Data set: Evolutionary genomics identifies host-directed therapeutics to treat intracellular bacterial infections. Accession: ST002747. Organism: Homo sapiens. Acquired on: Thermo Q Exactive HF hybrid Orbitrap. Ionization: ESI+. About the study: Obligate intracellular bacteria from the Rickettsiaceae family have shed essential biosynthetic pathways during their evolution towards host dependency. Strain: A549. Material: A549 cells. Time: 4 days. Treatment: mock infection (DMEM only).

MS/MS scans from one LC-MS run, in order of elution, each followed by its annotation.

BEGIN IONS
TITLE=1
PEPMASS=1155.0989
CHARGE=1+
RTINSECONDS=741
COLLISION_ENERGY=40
81.0707 37 C6H9+
83.0867 25 C6H11+
88.1132 26
93.0707 17 C7H9+
95.0866 40 C7H11+
97.1021 17 C7H13+
102.1282 11
109.1022 18 C8H13+
121.1017 10 C9H13+
301.8084 12
687.6273 23
715.6616 98
743.6943 100 C49H91O4+
855.8196 78 C57H107O4+
END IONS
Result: The ion is C75H144NO6+. Likely class: Glycerolipids.

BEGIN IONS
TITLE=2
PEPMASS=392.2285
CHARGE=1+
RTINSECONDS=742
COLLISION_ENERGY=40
69.0344 11 C4H5O+
113.0603 100 C6H9O2+
149.0238 5 C8H5O3+
END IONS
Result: C18H34NO8+; most likely C18H30O8 as [M+NH4]+. No structure assigned.
Chance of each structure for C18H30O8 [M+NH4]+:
  C=C(C)C(=O)OCCOCCOCCOCCOCCOC(=O)C(=C)C (53%)
  not listed (47%)

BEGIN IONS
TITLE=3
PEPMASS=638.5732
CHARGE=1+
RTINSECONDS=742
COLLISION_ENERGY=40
55.0553 6 C4H7+
57.0710 5 C4H9+
60.0818 8
67.0554 5 C5H7+
69.0708 9 C5H9+
74.0975 4
81.0708 6 C6H9+
83.0867 4
95.0862 7 C7H11+
102.1285 100
282.2799 4
301.7817 5
339.2902 18
603.5391 13 C39H71O4+ loss of H2O + NH3
END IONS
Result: The ion is C39H76NO5+. Likely class: Glycerolipids.

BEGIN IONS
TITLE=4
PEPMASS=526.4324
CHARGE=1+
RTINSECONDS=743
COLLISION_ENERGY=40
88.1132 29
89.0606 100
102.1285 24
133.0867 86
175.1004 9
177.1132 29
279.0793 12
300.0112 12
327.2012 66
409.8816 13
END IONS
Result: The ion is C27H60NO8+. Likely class: Organooxygen compounds.

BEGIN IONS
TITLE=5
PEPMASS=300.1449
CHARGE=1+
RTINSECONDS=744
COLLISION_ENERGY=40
87.9252 3
89.0604 5 C4H9O2+
93.0581 9 C6H7N+•
102.1281 3 C6H16N+
103.0736 2
106.0659 52 C7H8N+
282.1350 3 C14H20NO5+ loss of H2O
283.1754 4
300.1451 100 precursor
END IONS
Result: Best formula C14H21NO6 as [M+H]+; not identified further.

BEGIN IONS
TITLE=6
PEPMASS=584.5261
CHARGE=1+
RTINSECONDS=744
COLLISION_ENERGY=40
57.0710 54 C4H9+
67.0552 28 C5H7+
81.0709 28 C6H9+
88.1131 44
89.0606 100
128.8698 20
133.0868 62
301.8079 25
311.2578 33
313.2732 52
371.2283 36
549.4891 56
END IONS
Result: The ion is C35H70NO5+. Likely class: Glycerolipids.

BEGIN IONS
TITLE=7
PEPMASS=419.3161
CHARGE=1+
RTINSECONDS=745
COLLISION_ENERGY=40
57.0709 18 C4H9+
71.0865 26 C5H11+
85.1020 14 C6H13+
88.1130 12
107.0498 100 C7H7O+
121.0654 5 C8H9O+
149.0238 16 C8H5O3+
149.0600 9 C9H9O2+
232.0937 4
END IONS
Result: C26H43O4+; most likely C26H42O4 as [M+H]+. No structure assigned.

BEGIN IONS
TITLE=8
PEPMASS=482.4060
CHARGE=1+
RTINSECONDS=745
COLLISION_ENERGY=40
88.1132 24
89.0605 100
102.1285 15
106.1309 8
113.0604 10 C6H9O2+
133.0861 48
177.1120 17
283.1753 79
301.7786 10
408.6846 8
END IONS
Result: The ion is C25H56NO7+. Likely class: Organooxygen compounds.

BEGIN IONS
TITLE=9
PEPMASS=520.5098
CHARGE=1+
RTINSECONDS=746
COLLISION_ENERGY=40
55.0552 24 C4H7+
67.0551 25 C5H7+
69.0708 25 C5H9+
79.0550 23 C6H7+
81.0708 22 C6H9+
82.0660 18 C5H8N+
93.0706 20 C7H9+
95.0864 15 C7H11+
102.1285 34 C6H16N+
121.1013 13 C9H13+
264.2691 100
280.2639 38
502.4989 61
520.5102 81 precursor
END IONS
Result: Fragments are those of a ceramide. Mass fits Cer 18:1;O2/16:0, C34H67NO3, as [M+H-H2O]+.

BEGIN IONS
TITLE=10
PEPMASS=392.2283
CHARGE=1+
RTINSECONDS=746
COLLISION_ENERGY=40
69.0344 10 C4H5O+
113.0603 100 C6H9O2+
149.0236 5 C8H5O3+
END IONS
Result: C18H34NO8+; most likely C18H30O8 as [M+NH4]+. No structure assigned.
Chance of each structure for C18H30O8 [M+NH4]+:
  C=C(C)C(=O)OCCOCCOCCOCCOCCOC(=O)C(=C)C (53%)
  not listed (47%)

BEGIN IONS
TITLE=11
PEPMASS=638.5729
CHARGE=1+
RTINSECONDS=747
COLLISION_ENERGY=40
55.0551 7 C4H7+
60.0817 10
67.0551 8 C5H7+
69.0708 10 C5H9+
81.0710 6 C6H9+
83.0866 4 C6H11+
88.1133 4
95.0866 9 C7H11+
102.1284 100
282.2807 5 C18H36NO+
301.8018 5
339.2910 18 C21H39O3+
341.3060 4
603.5377 18 C39H71O4+ loss of H2O + NH3
END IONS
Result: The ion is C39H76NO5+. Likely class: Glycerolipids.

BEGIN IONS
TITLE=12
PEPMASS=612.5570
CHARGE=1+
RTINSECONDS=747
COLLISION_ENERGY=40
55.0552 31 C4H7+
57.0709 51 C4H9+
67.0552 37 C5H7+
69.0708 37 C5H9+
81.0708 40 C6H9+
83.0865 41 C6H11+
85.1020 32 C6H13+
95.0863 41 C7H11+
102.1285 30
301.7851 52
311.2585 28
313.2736 60
339.2895 44
577.5212 100 C37H69O4+ loss of H2O + NH3
END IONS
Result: The ion is C37H74NO5+. Likely class: Glycerolipids.

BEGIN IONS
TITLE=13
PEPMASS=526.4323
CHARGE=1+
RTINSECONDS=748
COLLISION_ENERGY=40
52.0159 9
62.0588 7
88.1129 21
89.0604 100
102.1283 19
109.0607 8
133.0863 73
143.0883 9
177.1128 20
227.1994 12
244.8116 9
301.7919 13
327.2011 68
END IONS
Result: The ion is C27H60NO8+. Likely class: Organooxygen compounds.

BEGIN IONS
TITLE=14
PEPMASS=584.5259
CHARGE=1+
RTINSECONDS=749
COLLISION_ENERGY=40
55.0553 27 C4H7+
57.0708 67 C4H9+
69.0708 44 C5H9+
71.0862 26 C5H11+
81.0707 31 C6H9+
89.0603 100
95.0865 29 C7H11+
102.1285 41
133.0866 67
301.7966 30
311.2589 29
313.2741 55
371.2269 27
549.4877 98
END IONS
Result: The ion is C35H70NO5+. Likely class: Glycerolipids.

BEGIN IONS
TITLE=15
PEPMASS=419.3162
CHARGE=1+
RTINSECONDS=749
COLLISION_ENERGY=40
57.0709 17 C4H9+
71.0865 26 C5H11+
85.1022 9 C6H13+
88.1126 13
107.0498 100 C7H7O+
113.0603 3
121.0661 5 C8H9O+
149.0236 17 C8H5O3+
149.0600 13 C9H9O2+
232.0936 4
301.7908 9
END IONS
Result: C26H43O4+; most likely C26H42O4 as [M+H]+. No structure assigned.

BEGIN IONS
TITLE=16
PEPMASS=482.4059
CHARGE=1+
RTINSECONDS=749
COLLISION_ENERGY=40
58.9536 6
88.1131 21
89.0605 100
101.0591 6
102.1286 13
113.0606 15 C6H9O2+
133.0861 50
177.1131 14
201.9588 8
227.1999 9
276.2148 7
283.1755 91
END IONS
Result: The ion is C25H56NO7+. Likely class: Organooxygen compounds.

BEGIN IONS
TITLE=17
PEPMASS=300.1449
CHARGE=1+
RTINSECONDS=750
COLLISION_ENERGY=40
89.0603 4 C4H9O2+
93.0580 9 C6H7N+•
102.1285 3 C6H16N+
106.0658 47 C7H8N+
258.0992 3 C11H16NO6+ loss of C3H6
282.1349 4 C14H20NO5+ loss of H2O
283.1769 3
300.1449 100 precursor
END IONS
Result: Ion C14H22NO6+; neutral C14H21NO6, RDBE 5; structure open.

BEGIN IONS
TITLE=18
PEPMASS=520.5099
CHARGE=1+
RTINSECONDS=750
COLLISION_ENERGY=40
55.0551 31 C4H7+
57.0709 16 C4H9+
67.0551 31 C5H7+
69.0709 27 C5H9+
79.0551 22 C6H7+
81.0708 20 C6H9+
83.0863 15 C6H11+
93.0706 20 C7H9+
95.0864 20 C7H11+
102.1284 27 C6H16N+
264.2693 100
280.2635 35
502.4990 59
520.5109 88 precursor
END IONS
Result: ceramide; Cer 18:1;O2/16:0; C34H67NO3; [M+H-H2O]+.

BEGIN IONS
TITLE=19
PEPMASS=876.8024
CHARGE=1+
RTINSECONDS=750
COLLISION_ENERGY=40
67.0552 33 C5H7+
69.0707 31 C5H9+
71.0865 12 C5H11+
79.0551 13 C6H7+
81.0708 35 C6H9+
83.0864 19 C6H11+
88.1133 10 C5H14N+
93.0708 9 C7H9+
95.0862 31 C7H11+
97.1018 13 C7H13+
102.1280 8 C6H16N+
109.1017 12 C8H13+
577.5200 100
603.5365 45
END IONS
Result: Level 3: TG 52:2 | C55H102O6 | [M+NH4]+.

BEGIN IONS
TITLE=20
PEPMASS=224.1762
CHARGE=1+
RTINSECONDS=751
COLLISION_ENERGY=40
95.0613 9 C5H7N2+
96.0693 12
134.1662 3
179.1547 13 C11H19N2+ loss of CH3NO
182.0641 4
207.1497 81 C12H19N2O+ loss of NH3
224.1766 100 precursor
END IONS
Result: The ion is C12H22N3O+.
